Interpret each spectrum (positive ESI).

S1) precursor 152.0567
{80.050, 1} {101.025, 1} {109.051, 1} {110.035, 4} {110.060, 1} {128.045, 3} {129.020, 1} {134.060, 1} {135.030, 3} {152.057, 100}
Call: Ion formula C5H6N5O+; adduct and structure open. Likely class: Imidazopyrimidines. (p = 1.00). It comes off at 17 s.
Peak assignments: m/z 152.057 C5H6N5O+ (precursor); m/z 135.030 C5H3N4O+; m/z 110.035 C4H4N3O+; m/z 109.051 C4H5N4+

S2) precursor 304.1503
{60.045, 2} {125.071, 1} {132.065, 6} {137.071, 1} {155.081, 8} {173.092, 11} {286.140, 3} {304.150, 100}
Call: Ion formula C12H22N3O6+; adduct and structure open. (p = 0.99). It comes off at 18 s.
Peak assignments: m/z 304.150 C12H22N3O6+ (precursor); m/z 286.140 C12H20N3O5+; m/z 173.092 C7H13N2O3+; m/z 155.081 C7H11N2O2+; m/z 137.071 C7H9N2O+; m/z 132.065 C5H10NO3+; m/z 125.071 C6H9N2O+; m/z 60.045 C2H6NO+

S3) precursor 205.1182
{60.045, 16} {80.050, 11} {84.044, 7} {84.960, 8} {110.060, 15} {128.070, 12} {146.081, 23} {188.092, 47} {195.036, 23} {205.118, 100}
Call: Likely formula C8H16N2O4 ([M+H]+, ion C8H17N2O4+). (p = 0.97). It comes off at 19 s.
Candidates for C8H16N2O4 [M+H]+, with the chance of each: N-[6-(aminomethyl)-4,5-dihydroxyoxan-3-yl]acetamide, CC(=O)NC1COC(CN)C(O)C1O (0.09); CC(=O)NC1CNC(CO)C(O)C1O (0.08); something else (0.83)
Peak assignments: m/z 205.118 C8H17N2O4+ (precursor); m/z 188.092 C8H14NO4+; m/z 146.081 C6H12NO3+; m/z 128.070 C6H10NO2+; m/z 110.060 C6H8NO+; m/z 84.044 C4H6NO+; m/z 80.050 C5H6N+; m/z 60.045 C2H6NO+

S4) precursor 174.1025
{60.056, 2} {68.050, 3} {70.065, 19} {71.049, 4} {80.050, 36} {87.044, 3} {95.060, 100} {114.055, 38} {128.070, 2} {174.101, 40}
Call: Ion formula C10H12N3+; adduct and structure open. (p = 1.00). It comes off at 19 s.
Peak assignments: m/z 174.101 C10H12N3+ (precursor); m/z 95.060 C5H7N2+; m/z 80.050 C5H6N+; m/z 70.065 C4H8N+

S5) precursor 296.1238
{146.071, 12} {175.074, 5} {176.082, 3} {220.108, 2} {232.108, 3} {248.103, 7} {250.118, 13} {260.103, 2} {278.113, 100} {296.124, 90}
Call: Likely formula C13H17N3O5 ([M+H]+, ion C13H18N3O5+). (p = 0.84). It comes off at 22 s.
Peak assignments: m/z 296.124 C13H18N3O5+ (precursor); m/z 278.113 C13H16N3O4+; m/z 250.118 C12H16N3O3+; m/z 248.103 C12H14N3O3+; m/z 146.071 C8H8N3+

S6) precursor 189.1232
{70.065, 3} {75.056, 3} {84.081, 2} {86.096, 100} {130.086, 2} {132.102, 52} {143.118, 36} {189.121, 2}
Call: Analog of Gly-Val (CC(C)C(NC(=O)CN)C(=O)O); mass difference +14.0157, +CH2. Formula C8H16N2O3, [M+H]+. Probably one more CH2 (methylated form or homolog); the site is not known. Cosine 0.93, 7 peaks. It comes off at 36 s.
Peak assignments: m/z 189.121 C8H17N2O3+ (precursor); m/z 143.118 C7H15N2O+; m/z 132.102 C6H14NO2+; m/z 130.086 C6H12NO2+; m/z 86.096 C5H12N+; m/z 84.081 C5H10N+; m/z 70.065 C4H8N+

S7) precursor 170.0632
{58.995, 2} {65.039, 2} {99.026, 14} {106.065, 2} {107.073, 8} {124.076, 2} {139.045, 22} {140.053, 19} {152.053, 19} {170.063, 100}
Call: Ion formula C8H12NOS+; adduct and structure open. (p = 1.00). It comes off at 43 s.
Peak assignments: m/z 170.063 C8H12NOS+ (precursor); m/z 152.053 C8H10NS+; m/z 140.053 C7H10NS+; m/z 139.045 C7H9NS+•; m/z 124.076 C7H10NO+; m/z 107.073 C7H9N+•; m/z 106.065 C7H8N+; m/z 99.026 C5H7S+; m/z 65.039 C5H5+; m/z 58.995 C2H3S+

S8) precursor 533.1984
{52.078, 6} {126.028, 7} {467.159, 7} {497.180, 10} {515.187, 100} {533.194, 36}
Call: Ion formula C25H34NaO11+; adduct and structure open. (p = 0.95). It comes off at 44 s.
Peak assignments: m/z 533.194 C25H34NaO11+ (precursor); m/z 515.187 C25H32NaO10+

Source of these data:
Source given for the study: environmental samples
Instrument: Q Exactive
Method: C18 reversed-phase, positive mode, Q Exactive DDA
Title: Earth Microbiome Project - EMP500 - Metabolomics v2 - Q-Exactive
